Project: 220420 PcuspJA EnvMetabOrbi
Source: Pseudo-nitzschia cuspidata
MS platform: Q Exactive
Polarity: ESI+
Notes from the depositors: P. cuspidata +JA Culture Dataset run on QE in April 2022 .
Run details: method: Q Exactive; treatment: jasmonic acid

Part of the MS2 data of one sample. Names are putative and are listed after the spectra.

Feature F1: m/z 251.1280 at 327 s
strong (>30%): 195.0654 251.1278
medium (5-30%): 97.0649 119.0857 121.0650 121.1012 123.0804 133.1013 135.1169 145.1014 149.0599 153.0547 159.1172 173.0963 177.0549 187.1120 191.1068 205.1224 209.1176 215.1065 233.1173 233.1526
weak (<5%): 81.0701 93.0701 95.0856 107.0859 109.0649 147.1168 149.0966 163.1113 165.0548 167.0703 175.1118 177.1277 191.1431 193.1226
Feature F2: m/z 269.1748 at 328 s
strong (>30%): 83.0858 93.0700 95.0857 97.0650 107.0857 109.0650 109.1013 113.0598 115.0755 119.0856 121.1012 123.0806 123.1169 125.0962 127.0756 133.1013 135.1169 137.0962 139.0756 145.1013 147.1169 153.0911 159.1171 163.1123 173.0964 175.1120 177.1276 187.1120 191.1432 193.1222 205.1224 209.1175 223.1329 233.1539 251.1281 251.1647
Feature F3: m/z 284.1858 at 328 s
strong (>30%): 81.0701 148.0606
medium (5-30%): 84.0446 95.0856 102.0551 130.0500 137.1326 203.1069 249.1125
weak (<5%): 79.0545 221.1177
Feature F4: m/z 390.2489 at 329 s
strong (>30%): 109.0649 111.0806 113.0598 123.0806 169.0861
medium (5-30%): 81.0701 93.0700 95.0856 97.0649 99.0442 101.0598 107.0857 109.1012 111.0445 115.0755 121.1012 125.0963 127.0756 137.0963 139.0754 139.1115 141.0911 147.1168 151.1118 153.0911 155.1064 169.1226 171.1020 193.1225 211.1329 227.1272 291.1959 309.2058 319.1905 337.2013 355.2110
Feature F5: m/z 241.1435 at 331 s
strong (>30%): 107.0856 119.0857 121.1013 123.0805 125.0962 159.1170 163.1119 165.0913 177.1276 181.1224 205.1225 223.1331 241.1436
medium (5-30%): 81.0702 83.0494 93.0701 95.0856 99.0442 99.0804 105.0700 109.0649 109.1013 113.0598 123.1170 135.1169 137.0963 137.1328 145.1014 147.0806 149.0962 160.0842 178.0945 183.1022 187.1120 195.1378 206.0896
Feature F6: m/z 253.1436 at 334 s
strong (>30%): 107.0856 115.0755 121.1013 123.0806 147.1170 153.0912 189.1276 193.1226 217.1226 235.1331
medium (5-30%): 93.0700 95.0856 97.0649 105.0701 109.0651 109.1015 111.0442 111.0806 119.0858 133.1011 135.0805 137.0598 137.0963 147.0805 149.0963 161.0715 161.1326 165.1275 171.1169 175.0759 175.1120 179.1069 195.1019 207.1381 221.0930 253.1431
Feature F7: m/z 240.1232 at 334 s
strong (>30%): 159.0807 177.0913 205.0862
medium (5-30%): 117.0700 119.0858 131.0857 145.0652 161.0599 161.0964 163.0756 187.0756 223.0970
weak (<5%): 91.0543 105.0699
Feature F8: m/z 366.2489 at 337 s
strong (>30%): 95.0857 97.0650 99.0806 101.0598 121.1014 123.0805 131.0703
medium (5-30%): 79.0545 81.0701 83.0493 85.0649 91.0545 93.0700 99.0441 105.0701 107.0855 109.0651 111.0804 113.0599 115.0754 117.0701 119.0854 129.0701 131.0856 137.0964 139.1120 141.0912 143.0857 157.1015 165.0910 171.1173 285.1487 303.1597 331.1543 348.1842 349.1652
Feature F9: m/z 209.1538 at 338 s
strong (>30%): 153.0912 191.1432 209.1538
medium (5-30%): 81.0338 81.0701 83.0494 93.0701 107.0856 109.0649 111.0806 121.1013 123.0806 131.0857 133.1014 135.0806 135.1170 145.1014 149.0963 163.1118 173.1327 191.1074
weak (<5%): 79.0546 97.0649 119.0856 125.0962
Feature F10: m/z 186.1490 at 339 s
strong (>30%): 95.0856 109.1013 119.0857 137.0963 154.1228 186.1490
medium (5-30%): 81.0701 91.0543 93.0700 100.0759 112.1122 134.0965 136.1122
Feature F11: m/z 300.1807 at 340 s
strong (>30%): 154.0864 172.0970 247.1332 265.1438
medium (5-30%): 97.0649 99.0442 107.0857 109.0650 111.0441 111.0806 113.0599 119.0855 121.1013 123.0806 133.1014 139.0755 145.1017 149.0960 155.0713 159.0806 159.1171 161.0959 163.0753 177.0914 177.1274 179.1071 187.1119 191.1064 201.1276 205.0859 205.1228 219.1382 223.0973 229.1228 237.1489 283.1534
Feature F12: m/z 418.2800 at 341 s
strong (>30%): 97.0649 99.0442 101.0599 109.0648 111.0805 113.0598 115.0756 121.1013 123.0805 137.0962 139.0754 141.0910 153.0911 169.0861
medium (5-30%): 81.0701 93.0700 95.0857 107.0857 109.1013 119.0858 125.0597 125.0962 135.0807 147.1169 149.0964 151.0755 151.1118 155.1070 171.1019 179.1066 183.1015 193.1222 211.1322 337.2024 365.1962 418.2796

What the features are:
F1 (251.1280): Composition C14H19O4+; not identified further.
Peaks:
  251.1278 = precursor
  233.1173 = C14H17O3+ loss of H2O
  215.1065 = C14H15O2+ loss of 2 H2O
  209.1176 = C12H17O3+ loss of C2H2O
  205.1224 = C13H17O2+ loss of CH2O2
  195.0654 = C10H11O4+ loss of C4H8
  193.1226 = C12H17O2+ loss of C2H2O2
  191.1068 = C12H15O2+ loss of C2H4O2
  187.1120 = C13H15O+ loss of CH2O2 + H2O
  177.1277 = C12H17O+ loss of C2H2O3
  177.0549 = C10H9O3+ loss of C4H10O
  175.1118 = C12H15O+ loss of C2H4O3
  173.0963 = C12H13O+ loss of C2H6O3
  167.0703 = C9H11O3+ loss of C5H8O
  165.0548 = C9H9O3+ loss of C5H10O
  163.1113 = C11H15O+ loss of C3H4O3
  153.0547 = C8H9O3+ loss of C6H10O
  149.0966 = C10H13O+
  149.0599 = C9H9O2+
  147.1168 = C11H15+
  145.1014 = C11H13+
  135.1169 = C10H15+
  121.0650 = C8H9O+
  119.0857 = C9H11+
  109.0649 = C7H9O+
  107.0859 = C8H11+
  97.0649 = C6H9O+
  95.0856 = C7H11+
  93.0701 = C7H9+
  81.0701 = C6H9+
F2 (269.1748): Composition C15H25O4+; not identified further.
Peaks:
  251.1647 = C15H23O3+ loss of H2O
  233.1539 = C15H21O2+ loss of 2 H2O
  223.1329 = C13H19O3+ loss of C2H6O
  209.1175 = C12H17O3+ loss of C3H8O
  205.1224 = C13H17O2+ loss of C2H8O2
  193.1222 = C12H17O2+ loss of C3H8O2
  191.1432 = C13H19O+ loss of C2H6O3
  187.1120 = C13H15O+ loss of C2H10O3
  177.1276 = C12H17O+ loss of C3H8O3
  175.1120 = C12H15O+ loss of C3H10O3
  173.0964 = C12H13O+ loss of C3H12O3
  163.1123 = C11H15O+
  153.0911 = C9H13O2+
  147.1169 = C11H15+
  145.1013 = C11H13+
  139.0756 = C8H11O2+
  135.1169 = C10H15+
  127.0756 = C7H11O2+
  125.0962 = C8H13O+
  123.1169 = C9H15+
  119.0856 = C9H11+
  115.0755 = C6H11O2+
  113.0598 = C6H9O2+
  109.1013 = C8H13+
  109.0650 = C7H9O+
  107.0857 = C8H11+
  97.0650 = C6H9O+
  95.0857 = C7H11+
  93.0700 = C7H9+
  83.0858 = C6H11+
F3 (284.1858): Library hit: N-geranyl-L-glutamic acid; C15H26NO4; [M]+; CC(C)=CCCC(C)=CC[NH2+]C(CCC(=O)O)C(=O)O.
Peaks:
  148.0606 = C5H10NO4+
  137.1326 = C10H17+
  130.0500 = C5H8NO3+
  102.0551 = C4H8NO2+
  95.0856 = C7H11+
  84.0446 = C4H6NO+
  81.0701 = C6H9+
  79.0545 = C6H7+
F4 (390.2489): Likely formula C19H32O7 ([M+NH4]+, ion C19H36NO7+).
Peaks:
  355.2110 = C19H31O6+ loss of H2O + NH3
  337.2013 = C19H29O5+ loss of 2 H2O + NH3
  319.1905 = C19H27O4+ loss of H9NO3
  309.2058 = C18H29O4+ loss of CH7NO3
  291.1959 = C18H27O3+ loss of CH9NO4
  227.1272 = C12H19O4+
  211.1329 = C12H19O3+
  193.1225 = C12H17O2+
  171.1020 = C9H15O3+
  169.1226 = C10H17O2+
  169.0861 = C9H13O3+
  155.1064 = C9H15O2+
  153.0911 = C9H13O2+
  151.1118 = C10H15O+
  147.1168 = C11H15+
  141.0911 = C8H13O2+
  139.1115 = C9H15O+
  139.0754 = C8H11O2+
  127.0756 = C7H11O2+
  125.0963 = C8H13O+
  115.0755 = C6H11O2+
  113.0598 = C6H9O2+
  111.0806 = C7H11O+
  111.0445 = C6H7O2+
  109.1012 = C8H13+
  109.0649 = C7H9O+
  107.0857 = C8H11+
  101.0598 = C5H9O2+
  99.0442 = C5H7O2+
  97.0649 = C6H9O+
  95.0856 = C7H11+
  93.0700 = C7H9+
  81.0701 = C6H9+
F5 (241.1435): Likely formula C13H20O4 ([M+H]+, ion C13H21O4+).
Peaks:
  241.1436 = precursor
  223.1331 = C13H19O3+ loss of H2O
  205.1225 = C13H17O2+ loss of 2 H2O
  195.1378 = C12H19O2+ loss of CH2O2
  187.1120 = C13H15O+ loss of 3 H2O
  183.1022 = C10H15O3+ loss of C3H6O
  181.1224 = C11H17O2+ loss of C2H4O2
  177.1276 = C12H17O+ loss of CH2O2 + H2O
  165.0913 = C10H13O2+ loss of C3H8O2
  163.1119 = C11H15O+ loss of C2H6O3
  149.0962 = C10H13O+ loss of C3H8O3
  147.0806 = C10H11O+ loss of C3H10O3
  145.1014 = C11H13+ loss of C2H8O4
  137.1328 = C10H17+
  135.1169 = C10H15+
  125.0962 = C8H13O+
  123.1170 = C9H15+
  119.0857 = C9H11+
  113.0598 = C6H9O2+
  109.1013 = C8H13+
  109.0649 = C7H9O+
  107.0856 = C8H11+
  105.0700 = C8H9+
  99.0804 = C6H11O+
  99.0442 = C5H7O2+
  95.0856 = C7H11+
  93.0701 = C7H9+
  83.0494 = C5H7O+
  81.0702 = C6H9+
F6 (253.1436): Composition C14H21O4+; not identified further.
Peaks:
  253.1431 = precursor
  235.1331 = C14H19O3+ loss of H2O
  217.1226 = C14H17O2+ loss of 2 H2O
  207.1381 = C13H19O2+ loss of CH2O2
  195.1019 = C11H15O3+ loss of C3H6O
  193.1226 = C12H17O2+ loss of C2H4O2
  189.1276 = C13H17O+ loss of CH2O2 + H2O
  179.1069 = C11H15O2+ loss of C3H6O2
  175.1120 = C12H15O+ loss of C2H6O3
  175.0759 = C11H11O2+ loss of C3H10O2
  171.1169 = C13H15+ loss of CH6O4
  165.1275 = C11H17O+ loss of C3H4O3
  161.1326 = C12H17+ loss of C2H4O4
  153.0912 = C9H13O2+
  149.0963 = C10H13O+
  147.1170 = C11H15+
  147.0805 = C10H11O+
  137.0598 = C8H9O2+
  135.0805 = C9H11O+
  119.0858 = C9H11+
  115.0755 = C6H11O2+
  111.0806 = C7H11O+
  111.0442 = C6H7O2+
  109.1015 = C8H13+
  109.0651 = C7H9O+
  107.0856 = C8H11+
  105.0701 = C8H9+
  97.0649 = C6H9O+
  95.0856 = C7H11+
  93.0700 = C7H9+
F7 (240.1232): Likely formula C12H14O4 ([M+NH4]+, ion C12H18NO4+).
Peaks:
  223.0970 = C12H15O4+ loss of NH3
  205.0862 = C12H13O3+ loss of H2O + NH3
  187.0756 = C12H11O2+ loss of 2 H2O + NH3
  177.0913 = C11H13O2+ loss of CH5NO2
  163.0756 = C10H11O2+ loss of C2H7NO2
  161.0964 = C11H13O+ loss of CH5NO3
  161.0599 = C10H9O2+ loss of C2H9NO2
  159.0807 = C11H11O+ loss of CH7NO3
  145.0652 = C10H9O+ loss of C2H9NO3
  131.0857 = C10H11+
  119.0858 = C9H11+
  117.0700 = C9H9+
  105.0699 = C8H9+
  91.0543 = C7H7+
F8 (366.2489): Likely formula C17H32O7 ([M+NH4]+, ion C17H36NO7+).
Peaks:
  171.1173 = C13H15+
  165.0910 = C10H13O2+
  157.1015 = C12H13+
  143.0857 = C11H11+
  141.0912 = C8H13O2+
  139.1120 = C9H15O+
  131.0856 = C10H11+
  131.0703 = C6H11O3+
  129.0701 = C10H9+
  119.0854 = C9H11+
  117.0701 = C9H9+
  115.0754 = C6H11O2+
  113.0599 = C6H9O2+
  111.0804 = C7H11O+
  109.0651 = C7H9O+
  107.0855 = C8H11+
  105.0701 = C8H9+
  101.0598 = C5H9O2+
  99.0806 = C6H11O+
  99.0441 = C5H7O2+
  97.0650 = C6H9O+
  95.0857 = C7H11+
  93.0700 = C7H9+
  91.0545 = C7H7+
  85.0649 = C5H9O+
  83.0493 = C5H7O+
  81.0701 = C6H9+
  79.0545 = C6H7+
F9 (209.1538): Composition C13H21O2+; not identified further.
Peaks:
  209.1538 = precursor
  191.1432 = C13H19O+ loss of H2O
  173.1327 = C13H17+ loss of 2 H2O
  163.1118 = C11H15O+ loss of C2H6O
  153.0912 = C9H13O2+ loss of C4H8
  149.0963 = C10H13O+ loss of C3H8O
  145.1014 = C11H13+ loss of C2H8O2
  135.1170 = C10H15+ loss of C3H6O2
  135.0806 = C9H11O+ loss of C4H10O
  131.0857 = C10H11+ loss of C3H10O2
  125.0962 = C8H13O+ loss of C5H8O
  119.0856 = C9H11+ loss of C4H10O2
  111.0806 = C7H11O+ loss of C6H10O
  109.0649 = C7H9O+
  107.0856 = C8H11+
  97.0649 = C6H9O+
  93.0701 = C7H9+
  83.0494 = C5H7O+
  81.0701 = C6H9+
  81.0338 = C5H5O+
  79.0546 = C6H7+
Structure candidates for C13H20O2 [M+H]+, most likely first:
  CC(=O)C=CC12OC1(C)CCCC2(C)C (0.07)
  hydroxy-beta-ionone, CC(=O)C=CC1=C(C)CC(O)CC1(C)C (0.03)
  something else (0.90)
F10 (186.1490): Composition C10H20NO2+; not identified further.
Peaks:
  186.1490 = precursor
  154.1228 = C9H16NO+ loss of CH4O
  136.1122 = C9H14N+ loss of CH6O2
  134.0965 = C9H12N+ loss of CH8O2
  119.0857 = C9H11+ loss of CH9NO2
  112.1122 = C7H14N+ loss of C3H6O2
  109.1013 = C8H13+ loss of C2H7NO2
  100.0759 = C5H10NO+ loss of C5H10O
  95.0856 = C7H11+ loss of C3H9NO2
  93.0700 = C7H9+ loss of C3H11NO2
  91.0543 = C7H7+ loss of C3H13NO2
  81.0701 = C6H9+
F11 (300.1807): Composition C15H26NO5+; not identified further.
Peaks:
  283.1534 = C15H23O5+ loss of NH3
  265.1438 = C15H21O4+ loss of H2O + NH3
  247.1332 = C15H19O3+ loss of 2 H2O + NH3
  237.1489 = C14H21O3+ loss of CH5NO2
  229.1228 = C15H17O2+ loss of H9NO3
  223.0973 = C12H15O4+ loss of C3H11NO
  219.1382 = C14H19O2+ loss of CH7NO3
  205.1228 = C13H17O2+ loss of C2H9NO3
  205.0859 = C12H13O3+ loss of C3H13NO2
  201.1276 = C14H17O+ loss of CH9NO4
  191.1064 = C12H15O2+
  187.1119 = C13H15O+
  179.1071 = C11H15O2+
  177.1274 = C12H17O+
  172.0970 = C8H14NO3+
  163.0753 = C10H11O2+
  161.0959 = C11H13O+
  159.0806 = C11H11O+
  155.0713 = C8H11O3+
  154.0864 = C8H12NO2+
  149.0960 = C10H13O+
  145.1017 = C11H13+
  139.0755 = C8H11O2+
  119.0855 = C9H11+
  113.0599 = C6H9O2+
  111.0806 = C7H11O+
  111.0441 = C6H7O2+
  109.0650 = C7H9O+
  107.0857 = C8H11+
  99.0442 = C5H7O2+
  97.0649 = C6H9O+
F12 (418.2800): Likely formula C21H36O7 ([M+NH4]+, ion C21H40NO7+).
Peaks:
  418.2796 = precursor
  211.1322 = C12H19O3+
  193.1222 = C12H17O2+
  183.1015 = C10H15O3+
  179.1066 = C11H15O2+
  171.1019 = C9H15O3+
  169.0861 = C9H13O3+
  155.1070 = C9H15O2+
  153.0911 = C9H13O2+
  151.1118 = C10H15O+
  151.0755 = C9H11O2+
  149.0964 = C10H13O+
  147.1169 = C11H15+
  141.0910 = C8H13O2+
  139.0754 = C8H11O2+
  135.0807 = C9H11O+
  125.0962 = C8H13O+
  125.0597 = C7H9O2+
  119.0858 = C9H11+
  115.0756 = C6H11O2+
  113.0598 = C6H9O2+
  111.0805 = C7H11O+
  109.1013 = C8H13+
  109.0648 = C7H9O+
  107.0857 = C8H11+
  101.0599 = C5H9O2+
  99.0442 = C5H7O2+
  97.0649 = C6H9O+
  95.0857 = C7H11+
  93.0700 = C7H9+
  81.0701 = C6H9+
